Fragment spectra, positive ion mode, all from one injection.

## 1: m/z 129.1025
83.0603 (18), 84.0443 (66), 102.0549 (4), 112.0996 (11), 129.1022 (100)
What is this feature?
Likely formula C6H12N2O ([M+H]+, ion C6H13N2O+). Estimated probability 0.72.
Peak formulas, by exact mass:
- 83.0603: C4H7N2+
- 84.0443: C4H6NO+
- 129.1022: C6H13N2O+ (precursor)

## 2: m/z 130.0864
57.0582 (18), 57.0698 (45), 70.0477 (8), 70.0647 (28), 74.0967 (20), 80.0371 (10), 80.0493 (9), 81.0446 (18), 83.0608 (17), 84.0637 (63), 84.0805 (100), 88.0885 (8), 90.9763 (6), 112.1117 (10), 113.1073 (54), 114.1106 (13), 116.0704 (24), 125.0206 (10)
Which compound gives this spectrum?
The ion is C6H12NO2+. Estimated probability 0.99.
Peak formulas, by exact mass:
- 57.0698: C4H9+
- 70.0647: C4H8N+
- 74.0967: C4H12N+
- 80.0493: C5H6N+
- 84.0805: C5H10N+
- 116.0704: C5H10NO2+

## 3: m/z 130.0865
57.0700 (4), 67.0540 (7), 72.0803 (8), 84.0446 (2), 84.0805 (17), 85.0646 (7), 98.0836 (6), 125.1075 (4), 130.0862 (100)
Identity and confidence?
Likely formula C6H11NO2 ([M+H]+, ion C6H12NO2+). Estimated probability 0.83.
Peak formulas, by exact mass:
- 57.0700: C4H9+
- 67.0540: C5H7+
- 72.0803: C4H10N+
- 84.0446: C4H6NO+
- 84.0805: C5H10N+
- 85.0646: C5H9O+
- 130.0862: C6H12NO2+ (precursor)
